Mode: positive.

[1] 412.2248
86.096|315 [C5H12N+]
110.072|48 [C5H8N3+]
120.081|1000 [C8H10N+]
121.085|140
129.101|62
130.065|76 [C9H8N+]
132.101|68 [C6H14NO2+]
136.077|83 [C8H10NO+]
143.117|78 [C7H15N2O+]
159.090|94
166.088|125
170.062|95
171.117|72 [C13H15+]
201.123|105 [C9H17N2O3+]
217.138|51
219.151|387
220.154|49
229.158|55 [C16H21O+]
235.112|58 [C17H15O+]
247.144|631 [C14H19N2O2+]
248.150|99
279.110|66
284.205|81
313.158|270 [C21H19N3+•]
314.160|51
375.196|57
410.225|107
412.226|377 [precursor]
C23H30N3O4+; most likely C23H29N3O4 as [M+H]+. No structure assigned. Eluted at 202 s.
Ranked candidates for C23H29N3O4 [M+H]+: Phe-Val-Phe, CC(C)C(NC(=O)C(N)Cc1ccccc1)C(=O)NC(Cc1ccccc1)C(=O)O 15%; Phe-Phe-Val, CC(C)C(NC(=O)C(Cc1ccccc1)NC(=O)C(N)Cc1ccccc1)C(=O)O 8%; Val-Phe-Phe, CC(C)C(N)C(=O)NC(Cc1ccccc1)C(=O)NC(Cc1ccccc1)C(=O)O 3%; none of these 74%

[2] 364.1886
110.061|148 [C6H8NO+]
116.069|103
120.081|73 [C8H10N+]
128.066|44
129.103|54 [C6H13N2O+]
153.093|49
153.137|75
155.051|56
179.117|63 [C10H15N2O+]
183.075|183
193.135|54
212.080|49
212.127|96 [C11H18NO3+]
221.133|98 [C17H17+]
223.147|137 [C17H19+]
239.141|111 [C15H17N3+•]
249.120|48
251.109|60
251.143|57
292.204|130
293.208|63
320.201|111
336.193|863 [C17H26N3O4+]
337.199|188
347.188|53
362.197|59
362.243|57
364.187|1000 [precursor]
Ion formula C18H26N3O5+; adduct and structure open. Eluted at 216 s.

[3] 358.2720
86.096|1000 [C5H12N+]
90.054|60
110.070|121 [C5H8N3+]
116.069|92
120.082|227 [C8H10N+]
123.118|138
126.055|46 [C6H8NO2+]
132.102|64 [C6H14NO2+]
143.094|171
159.069|105 [C10H9NO+•]
166.087|50 [C9H12NO2+]
183.152|45
199.147|57 [C15H19+]
199.182|410
201.105|100
201.128|47
202.109|126
215.120|54
216.125|211
227.177|602 [C12H23N2O2+]
228.183|113
229.104|90
239.116|57
242.136|46
243.115|63
245.187|229 [C12H25N2O3+]
250.158|224 [C15H22O3+•]
358.276|203
C18H36N3O4+; most likely C18H35N3O4 as [M+H]+. No structure assigned. Eluted at 189 s.
Ranked candidates for C18H35N3O4 [M+H]+: Leu-leu-leu, CC(C)CC(N)C(=O)NC(CC(C)C)C(=O)NC(CC(C)C)C(=O)O 14%; Ile-Ile-Ile, CCC(C)C(N)C(=O)NC(C(=O)NC(C(=O)O)C(C)CC)C(C)CC 4%; Ile-Leu-Leu, CCC(C)C(N)C(=O)NC(CC(C)C)C(=O)NC(CC(C)C)C(=O)O 3%; Leu-Ile-Leu, CCC(C)C(NC(=O)C(N)CC(C)C)C(=O)NC(CC(C)C)C(=O)O 3%; none of these 76%

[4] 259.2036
86.063|19
86.095|221
146.117|145 [C7H16NO2+]
158.118|17
160.134|742 [C8H18NO2+]
161.095|20
161.136|87
172.144|16
185.166|162 [C10H21N2O+]
186.173|16
213.160|65 [C11H21N2O2+]
231.208|16
259.202|1000 [precursor]
C13H27N2O3+; most likely C13H26N2O3 as [M+H]+. No structure assigned. Likely class: Carboxylic acids and derivatives. Eluted at 190 s.

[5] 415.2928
84.080|81 [C5H10N+]
86.095|424
116.071|50 [C5H10NO2+]
120.080|267 [C8H10N+]
129.103|88 [C6H13N2O+]
132.102|90 [C6H14NO2+]
143.121|101
157.135|628 [C8H17N2O+]
159.091|75 [C10H11N2+]
176.109|76
185.130|853 [C9H17N2O2+]
185.166|179 [C10H21N2O+]
186.132|61
205.118|56 [C8H17N2O4+]
211.149|52 [C16H19+]
213.162|125
221.130|159 [C12H17N2O2+]
231.172|910 [C11H23N2O3+]
232.171|73
239.177|89 [C13H23N2O2+]
249.123|204
267.136|56
272.180|61
284.198|1000 [C14H26N3O3+]
285.201|129
397.281|69 [C20H37N4O4+]
413.227|81
415.292|520 [precursor]
C20H39N4O5+; most likely C20H38N4O5 as [M+H]+. No structure assigned. Likely class: Polypeptides. Eluted at 189 s.

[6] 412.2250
86.096|229 [C5H12N+]
110.072|93 [C5H8N3+]
116.078|51
120.081|1000 [C8H10N+]
121.083|134
130.066|64 [C9H8N+]
132.080|47 [C9H10N+]
136.078|64
143.124|66
159.090|125
166.086|140 [C9H12NO2+]
170.060|81 [C11H8NO+]
219.152|369
229.120|51 [C10H17N2O4+]
229.158|65 [C16H21O+]
245.192|51 [C17H25O+]
247.145|688 [C14H19N2O2+]
248.150|57
255.143|53
263.142|47 [C19H19O+]
267.111|68
267.129|66
284.147|53
284.199|77
313.154|86 [C18H21N2O3+]
357.170|52
410.174|125
412.226|456 [precursor]
C23H30N3O4+; most likely C23H29N3O4 as [M+H]+. No structure assigned. Eluted at 201 s.
Ranked candidates for C23H29N3O4 [M+H]+: Phe-Val-Phe, CC(C)C(NC(=O)C(N)Cc1ccccc1)C(=O)NC(Cc1ccccc1)C(=O)O 15%; Phe-Phe-Val, CC(C)C(NC(=O)C(Cc1ccccc1)NC(=O)C(N)Cc1ccccc1)C(=O)O 8%; Val-Phe-Phe, CC(C)C(N)C(=O)NC(Cc1ccccc1)C(=O)NC(Cc1ccccc1)C(=O)O 3%; none of these 74%

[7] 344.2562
86.095|1000 [C5H12N+]
110.071|44 [C5H8N3+]
120.081|62 [C8H10N+]
129.104|97
132.102|114 [C6H14NO2+]
157.134|100 [C8H17N2O+]
175.119|62
183.150|192 [C10H19N2O+]
184.154|36
185.130|70 [C9H17N2O2+]
185.166|737 [C10H21N2O+]
199.147|63
199.182|717
200.184|87
201.123|45 [C9H17N2O3+]
211.145|224 [C11H19N2O2+]
213.161|961 [C11H21N2O2+]
214.162|143
227.177|900
228.178|96
229.158|110 [C16H21O+]
231.173|229
232.173|39
245.188|315 [C15H23N3+•]
335.709|42
342.240|521
342.723|38
344.256|640 [precursor]
C17H34N3O4+; most likely C17H33N3O4 as [M+H]+. No structure assigned. Eluted at 173 s.

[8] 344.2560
86.096|1000 [C5H12N+]
110.071|39
116.070|55 [C5H10NO2+]
118.086|40
120.081|87 [C8H10N+]
129.102|38
132.102|91 [C6H14NO2+]
141.071|33
157.136|96
159.093|45
162.091|33
183.151|257 [C10H19N2O+]
185.137|36
185.167|658
186.168|55
199.182|259
211.147|202 [C16H19+]
213.161|971 [C11H21N2O2+]
214.163|116
227.178|400
228.179|75
229.156|217 [C11H21N2O3+]
231.173|185
245.188|231 [C12H25N2O3+]
246.193|45
326.243|38
342.243|508
344.255|491 [precursor]
C17H34N3O4+; most likely C17H33N3O4 as [M+H]+. No structure assigned. Eluted at 172 s.

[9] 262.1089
91.053|33
105.031|22
132.082|26
156.080|34
172.079|52
174.092|25
216.103|1000 [C13H14NO2+]
217.106|176
227.126|41
262.109|158 [precursor]
C14H16NO4+; most likely C14H15NO4 as [M+H]+. No structure assigned. Eluted at 216 s.

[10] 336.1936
84.081|85 [C5H10N+]
86.096|546 [C5H12N+]
87.096|87
120.013|58
120.080|491 [C8H10N+]
121.084|138
129.101|125
132.103|109 [C6H14NO2+]
136.072|79 [C3H10N3O3+]
143.117|1000 [C7H15N2O+]
144.126|112
159.092|213 [C10H11N2+]
165.212|53
166.088|835
167.092|102
171.113|832 [C8H15N2O2+]
172.118|86
201.124|58 [C9H17N2O3+]
202.088|56 [C12H12NO2+]
233.166|54 [C14H21N2O+]
235.150|56
250.129|72
256.162|60
265.172|57
279.170|97 [C15H23N2O3+]
329.692|94
334.170|151
336.196|230 [precursor]
C17H26N3O4+; most likely C17H25N3O4 as [M+H]+. No structure assigned. Eluted at 183 s.
Ranked candidates for C17H25N3O4 [M+H]+: Gly-Leu-Phe, CC(C)CC(NC(=O)CN)C(=O)NC(Cc1ccccc1)C(=O)O 30%; Gly-Ile-Phe, CCC(C)C(NC(=O)CN)C(=O)NC(Cc1ccccc1)C(=O)O 7%; none of these 63%

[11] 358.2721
84.040|44
86.096|557 [C5H12N+]
87.097|74
116.070|208 [C5H10NO2+]
120.082|69
129.096|45
132.100|127
158.061|37
187.109|57
189.130|39
199.182|559 [C11H23N2O+]
200.200|51 [C12H26NO+]
201.105|54
202.109|47 [C9H16NO4+]
213.157|49
215.139|148 [C10H19N2O3+]
227.117|52
227.176|1000 [C12H23N2O2+]
228.176|102
229.102|79
229.157|54
245.188|194
246.192|51
264.109|36
321.161|39
327.120|40
356.182|43
358.273|407 [precursor]
C18H36N3O4+; most likely C18H35N3O4 as [M+H]+. No structure assigned. Eluted at 197 s.

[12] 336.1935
84.081|58 [C5H10N+]
86.095|580 [C5H12N+]
116.068|29
120.081|682 [C8H10N+]
129.101|49
130.086|30
136.077|47 [C8H10NO+]
143.118|1000 [C7H15N2O+]
144.122|61
147.115|49
149.061|31
159.092|62 [C10H11N2+]
166.088|654
167.088|137
170.060|88 [C11H8NO+]
171.114|549 [C8H15N2O2+]
172.117|91
177.105|82
201.124|74 [C9H17N2O3+]
205.098|51 [C11H13N2O2+]
260.199|52
279.172|57 [C15H23N2O3+]
316.167|34
329.187|105
329.686|76
334.166|96
334.693|51
336.191|216 [precursor]
C17H26N3O4+; most likely C17H25N3O4 as [M+H]+. No structure assigned. Eluted at 180 s.
Ranked candidates for C17H25N3O4 [M+H]+: Gly-Leu-Phe, CC(C)CC(NC(=O)CN)C(=O)NC(Cc1ccccc1)C(=O)O 20%; Leu-Gly-Phe, CC(C)CC(N)C(=O)NCC(=O)NC(Cc1ccccc1)C(=O)O 5%; Val-Ala-Phe, CC(NC(=O)C(N)C(C)C)C(=O)NC(Cc1ccccc1)C(=O)O 4%; none of these 71%

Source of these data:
Sample origin: Mus musculus
Acquired on: maXis
Run details: strain: C57Bl/6; material: feces; extract: ethanol-water (9:1); health: obese no IgA; genotype: Iga knockout; time: 11 months; antibiotics: none; treatment: high-fat diet; method: reverse phase C18, ESI positive, maXis Impact HD
Study: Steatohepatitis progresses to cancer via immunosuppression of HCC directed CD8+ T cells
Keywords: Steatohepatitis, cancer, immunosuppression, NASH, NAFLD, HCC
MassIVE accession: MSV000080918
